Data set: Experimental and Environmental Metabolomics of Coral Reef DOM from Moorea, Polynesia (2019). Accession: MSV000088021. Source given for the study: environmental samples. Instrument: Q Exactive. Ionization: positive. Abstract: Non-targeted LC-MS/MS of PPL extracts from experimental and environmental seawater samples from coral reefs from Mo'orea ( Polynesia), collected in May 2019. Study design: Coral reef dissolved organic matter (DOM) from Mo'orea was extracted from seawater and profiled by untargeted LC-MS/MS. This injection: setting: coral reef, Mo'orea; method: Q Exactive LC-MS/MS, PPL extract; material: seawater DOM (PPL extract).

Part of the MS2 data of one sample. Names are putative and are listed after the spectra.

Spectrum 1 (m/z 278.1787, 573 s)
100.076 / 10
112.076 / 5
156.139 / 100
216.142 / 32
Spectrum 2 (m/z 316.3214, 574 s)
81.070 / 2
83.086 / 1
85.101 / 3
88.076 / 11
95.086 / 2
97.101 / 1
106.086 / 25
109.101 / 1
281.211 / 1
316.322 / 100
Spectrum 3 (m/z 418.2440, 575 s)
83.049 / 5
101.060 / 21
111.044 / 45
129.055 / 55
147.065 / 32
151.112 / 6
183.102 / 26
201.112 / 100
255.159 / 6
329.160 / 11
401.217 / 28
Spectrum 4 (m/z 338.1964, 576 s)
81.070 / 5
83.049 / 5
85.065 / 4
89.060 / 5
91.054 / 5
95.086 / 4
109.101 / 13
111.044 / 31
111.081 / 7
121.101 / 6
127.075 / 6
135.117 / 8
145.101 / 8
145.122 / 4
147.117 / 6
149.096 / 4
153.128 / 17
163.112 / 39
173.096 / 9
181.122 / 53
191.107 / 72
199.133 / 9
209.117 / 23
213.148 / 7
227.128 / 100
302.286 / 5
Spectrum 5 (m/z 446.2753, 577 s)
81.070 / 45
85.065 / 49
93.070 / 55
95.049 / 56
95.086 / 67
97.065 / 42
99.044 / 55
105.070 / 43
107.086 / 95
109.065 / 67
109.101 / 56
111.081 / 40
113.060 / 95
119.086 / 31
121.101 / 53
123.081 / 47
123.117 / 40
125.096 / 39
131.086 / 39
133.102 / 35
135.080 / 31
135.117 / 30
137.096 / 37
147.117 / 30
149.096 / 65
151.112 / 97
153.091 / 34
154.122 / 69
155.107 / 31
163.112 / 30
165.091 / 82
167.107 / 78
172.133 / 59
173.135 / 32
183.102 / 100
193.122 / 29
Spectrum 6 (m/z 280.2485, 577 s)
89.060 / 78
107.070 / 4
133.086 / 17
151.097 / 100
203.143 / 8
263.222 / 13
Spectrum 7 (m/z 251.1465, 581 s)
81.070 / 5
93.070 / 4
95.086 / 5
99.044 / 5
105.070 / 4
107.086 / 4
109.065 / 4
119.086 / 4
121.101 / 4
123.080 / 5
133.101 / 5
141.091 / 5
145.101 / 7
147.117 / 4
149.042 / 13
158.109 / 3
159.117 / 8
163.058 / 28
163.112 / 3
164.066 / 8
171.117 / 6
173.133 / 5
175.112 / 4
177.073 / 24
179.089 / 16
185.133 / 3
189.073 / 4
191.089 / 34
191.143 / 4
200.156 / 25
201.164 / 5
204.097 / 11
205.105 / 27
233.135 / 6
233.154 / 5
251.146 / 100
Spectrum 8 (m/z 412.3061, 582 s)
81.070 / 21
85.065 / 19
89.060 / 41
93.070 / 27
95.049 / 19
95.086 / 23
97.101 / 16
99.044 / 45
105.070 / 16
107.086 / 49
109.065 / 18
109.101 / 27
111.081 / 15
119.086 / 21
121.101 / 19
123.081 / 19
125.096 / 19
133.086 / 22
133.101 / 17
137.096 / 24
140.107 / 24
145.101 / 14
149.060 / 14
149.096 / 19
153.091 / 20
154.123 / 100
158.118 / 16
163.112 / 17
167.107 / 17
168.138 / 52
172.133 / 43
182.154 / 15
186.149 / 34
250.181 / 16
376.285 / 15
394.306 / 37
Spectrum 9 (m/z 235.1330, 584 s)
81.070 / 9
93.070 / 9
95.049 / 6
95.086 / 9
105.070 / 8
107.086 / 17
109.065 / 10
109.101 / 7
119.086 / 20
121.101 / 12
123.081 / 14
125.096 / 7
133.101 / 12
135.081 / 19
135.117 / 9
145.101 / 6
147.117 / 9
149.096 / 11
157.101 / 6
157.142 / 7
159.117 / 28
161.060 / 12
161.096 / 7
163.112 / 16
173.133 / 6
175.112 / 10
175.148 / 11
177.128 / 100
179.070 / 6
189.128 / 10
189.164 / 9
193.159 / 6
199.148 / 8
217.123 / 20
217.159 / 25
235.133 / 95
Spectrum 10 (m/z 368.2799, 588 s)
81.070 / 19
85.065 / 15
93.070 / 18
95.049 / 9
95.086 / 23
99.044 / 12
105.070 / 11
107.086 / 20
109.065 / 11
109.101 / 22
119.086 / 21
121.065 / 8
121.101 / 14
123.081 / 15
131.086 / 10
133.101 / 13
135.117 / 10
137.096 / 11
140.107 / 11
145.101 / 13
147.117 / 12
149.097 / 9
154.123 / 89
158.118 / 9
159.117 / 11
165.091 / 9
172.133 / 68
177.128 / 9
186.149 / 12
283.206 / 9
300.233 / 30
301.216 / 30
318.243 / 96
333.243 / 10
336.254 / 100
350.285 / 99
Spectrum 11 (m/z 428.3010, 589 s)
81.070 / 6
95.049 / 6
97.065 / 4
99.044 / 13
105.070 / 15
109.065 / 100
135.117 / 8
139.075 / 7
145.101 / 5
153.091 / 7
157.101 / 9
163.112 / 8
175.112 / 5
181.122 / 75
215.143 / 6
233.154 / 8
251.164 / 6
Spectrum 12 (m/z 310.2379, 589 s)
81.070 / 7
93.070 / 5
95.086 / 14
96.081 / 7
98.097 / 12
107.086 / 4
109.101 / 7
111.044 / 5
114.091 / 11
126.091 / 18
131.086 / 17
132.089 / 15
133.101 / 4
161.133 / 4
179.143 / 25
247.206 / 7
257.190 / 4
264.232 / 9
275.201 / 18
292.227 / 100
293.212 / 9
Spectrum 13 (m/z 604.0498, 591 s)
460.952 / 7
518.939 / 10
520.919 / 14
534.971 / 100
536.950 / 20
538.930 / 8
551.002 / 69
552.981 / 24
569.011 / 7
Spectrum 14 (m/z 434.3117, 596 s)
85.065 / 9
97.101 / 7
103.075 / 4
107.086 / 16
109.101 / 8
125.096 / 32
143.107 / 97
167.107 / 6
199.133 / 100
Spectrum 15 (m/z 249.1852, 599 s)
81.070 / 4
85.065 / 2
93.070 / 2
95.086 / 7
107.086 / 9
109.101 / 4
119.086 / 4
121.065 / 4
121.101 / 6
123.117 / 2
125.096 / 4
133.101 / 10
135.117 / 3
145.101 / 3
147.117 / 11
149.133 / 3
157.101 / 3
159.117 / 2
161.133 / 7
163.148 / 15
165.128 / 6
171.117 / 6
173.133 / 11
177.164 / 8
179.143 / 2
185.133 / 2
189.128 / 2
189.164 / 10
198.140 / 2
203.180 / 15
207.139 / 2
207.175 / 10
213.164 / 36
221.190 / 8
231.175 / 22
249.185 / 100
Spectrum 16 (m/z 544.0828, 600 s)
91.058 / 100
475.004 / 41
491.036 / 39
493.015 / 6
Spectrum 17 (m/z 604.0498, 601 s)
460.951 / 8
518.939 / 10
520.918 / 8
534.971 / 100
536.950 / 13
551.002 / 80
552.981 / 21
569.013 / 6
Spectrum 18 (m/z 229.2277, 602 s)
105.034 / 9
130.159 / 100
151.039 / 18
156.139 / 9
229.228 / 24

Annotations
1 (278.1787): C13H28NO3S+; most likely C13H27NO3S as [M+H]+. No structure assigned. (p = 0.74).
Annotated peaks: 100.076: C5H10NO+; 112.076: C6H10NO+; 156.139: C9H18NO+; 216.142: C11H22NOS+ (C2H6O2 lost)
Ranked candidates for C13H27NO3S [M+H]+: CCCCN(CCCC)C(=O)SCCOCCO (in silico): 12%; none of these: 88%
2 (316.3214): Composition C19H42NO2+; not identified further.
Annotated peaks: 81.070: C6H9+; 83.086: C6H11+; 85.101: C6H13+; 95.086: C7H11+; 97.101: C7H13+; 109.101: C8H13+; 316.322: C19H42NO2+ (precursor)
3 (418.2440): C20H32O8, [M+NH4]+: (AA-BD)2 cylic or an isomer (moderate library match). C1(=O)CCCCC(=O)OCCCCOC(=O)CCCCC(=O)OCCCCO1.
Annotated peaks: 83.049: C5H7O+; 101.060: C5H9O2+; 111.044: C6H7O2+; 129.055: C6H9O3+; 147.065: C6H11O4+; 183.102: C10H15O3+; 201.112: C10H17O4+; 255.159: C14H23O4+; 401.217: C20H33O8+ (NH3 lost)
4 (338.1964): Composition C18H28NO5+; not identified further.
Annotated peaks: 81.070: C6H9+; 83.049: C5H7O+; 85.065: C5H9O+; 91.054: C7H7+; 95.086: C7H11+; 109.101: C8H13+; 111.044: C6H7O2+; 111.081: C7H11O+; 127.075: C7H11O2+; 135.117: C10H15+; 145.101: C11H13+; 145.122: C8H17O2+; 147.117: C11H15+; 149.096: C10H13O+; 153.128: C10H17O+; 163.112: C11H15O+; 173.096: C12H13O+; 181.122: C11H17O2+; 191.107: C12H15O2+; 199.133: C11H19O3+; 209.117: C12H17O3+; 213.148: C12H21O3+; 227.128: C12H19O4+
5 (446.2753): Composition C22H40NO8+; not identified further.
Annotated peaks: 81.070: C6H9+; 85.065: C5H9O+; 93.070: C7H9+; 95.049: C6H7O+; 95.086: C7H11+; 97.065: C6H9O+; 99.044: C5H7O2+; 105.070: C8H9+; 107.086: C8H11+; 109.065: C7H9O+; 109.101: C8H13+; 111.081: C7H11O+; 113.060: C6H9O2+; 119.086: C9H11+; 123.117: C9H15+; 125.096: C8H13O+; 131.086: C10H11+; 133.102: C10H13+; 135.080: C9H11O+; 135.117: C10H15+; 137.096: C9H13O+; 147.117: C11H15+; 149.096: C10H13O+; 151.112: C10H15O+; 153.091: C9H13O2+; 154.122: C9H16NO+; 155.107: C9H15O2+; 163.112: C11H15O+; 165.091: C10H13O2+; 167.107: C10H15O2+; 172.133: C9H18NO2+; 183.102: C10H15O3+; 193.122: C12H17O2+
6 (280.2485): C14H34NO4+; most likely C14H30O4 as [M+NH4]+. No structure assigned.
Annotated peaks: 107.070: C4H11O3+; 151.097: C6H15O4+; 263.222: C14H31O4+ (NH3 lost)
Ranked candidates for C14H30O4 [M+NH4]+: 2-[2-(2-octoxyethoxy)ethoxy]ethanol, CCCCCCCCOCCOCCOCCO: 43%; none of these: 57%
7 (251.1465): Best ion formula, uncertain: C15H23OS+. (p = 0.76).
Annotated peaks: 81.070: C6H9+; 93.070: C7H9+; 95.086: C7H11+; 105.070: C8H9+; 107.086: C8H11+; 109.065: C7H9O+; 119.086: C9H11+; 133.101: C10H13+; 145.101: C11H13+; 147.117: C11H15+; 149.042: C9H9S+; 159.117: C12H15+ (C3H8OS lost); 163.058: C10H11S+ (C5H12O lost); 163.112: C11H15O+ (C4H8S lost); 164.066: C10H12S+•; 171.117: C13H15+ (C2H8OS lost); 173.133: C13H17+ (C2H6OS lost); 175.112: C12H15O+ (C3H8S lost); 177.073: C11H13S+ (C4H10O lost); 179.089: C11H15S+ (C4H8O lost); 185.133: C14H17+ (CH6OS lost); 189.073: C12H13S+ (C3H10O lost); 191.089: C12H15S+ (C3H8O lost); 191.143: C13H19O+ (C2H4S lost); 200.156: C15H20+•; 201.164: C15H21+ (H2OS lost); 204.097: C13H16S+•; 205.105: C13H17S+ (C2H6O lost); 233.135: C15H21S+ (H2O lost); 251.146: C15H23OS+ (precursor)
8 (412.3061): Composition C23H42NO5+; not identified further.
Annotated peaks: 81.070: C6H9+; 85.065: C5H9O+; 93.070: C7H9+; 95.049: C6H7O+; 95.086: C7H11+; 97.101: C7H13+; 99.044: C5H7O2+; 105.070: C8H9+; 107.086: C8H11+; 109.065: C7H9O+; 109.101: C8H13+; 111.081: C7H11O+; 119.086: C9H11+; 125.096: C8H13O+; 133.101: C10H13+; 137.096: C9H13O+; 140.107: C8H14NO+; 145.101: C11H13+; 149.060: C9H9O2+; 149.096: C10H13O+; 153.091: C9H13O2+; 154.123: C9H16NO+; 158.118: C8H16NO2+; 163.112: C11H15O+; 167.107: C10H15O2+; 168.138: C10H18NO+; 172.133: C9H18NO2+; 182.154: C11H20NO+; 186.149: C10H20NO2+; 250.181: C15H24NO2+; 376.285: C23H38NO3+ (2 H2O lost)
9 (235.1330): C14H19O3+; most likely C14H18O3 as [M+H]+. No structure assigned. (p = 0.83).
Annotated peaks: 81.070: C6H9+; 93.070: C7H9+; 95.049: C6H7O+; 95.086: C7H11+; 105.070: C8H9+; 107.086: C8H11+; 109.065: C7H9O+; 109.101: C8H13+; 119.086: C9H11+; 125.096: C8H13O+; 133.101: C10H13+; 135.081: C9H11O+; 135.117: C10H15+; 145.101: C11H13+ (C3H6O3 lost); 147.117: C11H15+ (C3H4O3 lost); 149.096: C10H13O+ (C4H6O2 lost); 157.101: C12H13+ (C2H6O3 lost); 159.117: C12H15+ (C2H4O3 lost); 161.060: C10H9O2+ (C4H10O lost); 161.096: C11H13O+ (C3H6O2 lost); 163.112: C11H15O+ (C3H4O2 lost); 173.133: C13H17+ (CH2O3 lost); 175.112: C12H15O+ (C2H4O2 lost); 177.128: C12H17O+ (C2H2O2 lost); 179.070: C10H11O3+ (C4H8 lost); 189.128: C13H17O+ (CH2O2 lost); 217.123: C14H17O2+ (H2O lost); 235.133: C14H19O3+ (precursor)
10 (368.2799): Composition C21H38NO4+; not identified further.
Annotated peaks: 81.070: C6H9+; 85.065: C5H9O+; 93.070: C7H9+; 95.049: C6H7O+; 95.086: C7H11+; 99.044: C5H7O2+; 105.070: C8H9+; 107.086: C8H11+; 109.065: C7H9O+; 109.101: C8H13+; 119.086: C9H11+; 121.065: C8H9O+; 131.086: C10H11+; 133.101: C10H13+; 135.117: C10H15+; 137.096: C9H13O+; 140.107: C8H14NO+; 145.101: C11H13+; 147.117: C11H15+; 149.097: C10H13O+; 154.123: C9H16NO+; 158.118: C8H16NO2+; 159.117: C12H15+; 165.091: C10H13O2+; 172.133: C9H18NO2+; 177.128: C12H17O+; 186.149: C10H20NO2+; 283.206: C20H27O+ (CH11NO3 lost); 300.233: C20H30NO+ (CH8O3 lost); 301.216: C20H29O2+ (CH9NO2 lost); 318.243: C20H32NO2+ (CH6O2 lost); 333.243: C21H33O3+ (H2O + NH3 lost); 336.254: C20H34NO3+ (CH4O lost)
11 (428.3010): Composition C23H42NO6+; not identified further.
Annotated peaks: 81.070: C6H9+; 95.049: C6H7O+; 97.065: C6H9O+; 99.044: C5H7O2+; 105.070: C8H9+; 109.065: C7H9O+; 135.117: C10H15+; 139.075: C8H11O2+; 145.101: C11H13+; 153.091: C9H13O2+; 157.101: C12H13+; 163.112: C11H15O+; 175.112: C12H15O+; 181.122: C11H17O2+; 215.143: C15H19O+; 233.154: C15H21O2+; 251.164: C15H23O3+
12 (310.2379): Composition C18H32NO3+; not identified further.
Annotated peaks: 81.070: C6H9+; 93.070: C7H9+; 95.086: C7H11+; 96.081: C6H10N+; 98.097: C6H12N+; 107.086: C8H11+; 109.101: C8H13+; 111.044: C6H7O2+; 114.091: C6H12NO+; 126.091: C7H12NO+; 131.086: C10H11+; 133.101: C10H13+; 161.133: C12H17+; 179.143: C12H19O+; 247.206: C17H27O+ (CH5NO2 lost); 257.190: C18H25O+ (2 H2O + NH3 lost); 264.232: C17H30NO+ (CH2O2 lost); 275.201: C18H27O2+ (H2O + NH3 lost); 292.227: C18H30NO2+ (H2O lost); 293.212: C18H29O3+ (NH3 lost)
13 (604.0498): No confident match or formula.
14 (434.3117): C22H44NO7+; most likely C22H40O7 as [M+NH4]+. No structure assigned.
Annotated peaks: 85.065: C5H9O+; 97.101: C7H13+; 103.075: C5H11O2+; 107.086: C8H11+; 109.101: C8H13+; 125.096: C8H13O+; 143.107: C8H15O2+; 167.107: C10H15O2+; 199.133: C11H19O3+
15 (249.1852): C16H25O2+; most likely C16H24O2 as [M+H]+. No structure assigned.
Annotated peaks: 81.070: C6H9+; 85.065: C5H9O+; 93.070: C7H9+; 95.086: C7H11+; 107.086: C8H11+; 109.101: C8H13+; 119.086: C9H11+; 121.065: C8H9O+; 123.117: C9H15+; 125.096: C8H13O+; 133.101: C10H13+; 135.117: C10H15+; 145.101: C11H13+; 147.117: C11H15+; 149.133: C11H17+; 159.117: C12H15+ (C4H10O2 lost); 161.133: C12H17+ (C4H8O2 lost); 163.148: C12H19+ (C4H6O2 lost); 165.128: C11H17O+ (C5H8O lost); 171.117: C13H15+ (C3H10O2 lost); 173.133: C13H17+ (C3H8O2 lost); 177.164: C13H21+ (C3H4O2 lost); 179.143: C12H19O+ (C4H6O lost); 185.133: C14H17+ (C2H8O2 lost); 189.128: C13H17O+ (C3H8O lost); 189.164: C14H21+ (C2H4O2 lost); 203.180: C15H23+ (CH2O2 lost); 207.175: C14H23O+ (C2H2O lost); 213.164: C16H21+ (2 H2O lost); 221.190: C15H25O+ (CO lost); 231.175: C16H23O+ (H2O lost); 249.185: C16H25O2+ (precursor)
16 (544.0828): Unknown.
17 (604.0498): Unassigned.
18 (229.2277): C13H29N2O+; most likely C13H28N2O as [M+H]+. No structure assigned.
Annotated peaks: 130.159: C8H20N+ (C5H9NO lost); 156.139: C9H18NO+ (C4H11N lost); 229.228: C13H29N2O+ (precursor)
Ranked candidates for C13H28N2O [M+H]+: 1,1,3-tributylurea, CCCCNC(=O)N(CCCC)CCCC: 22%; none of these: 78%
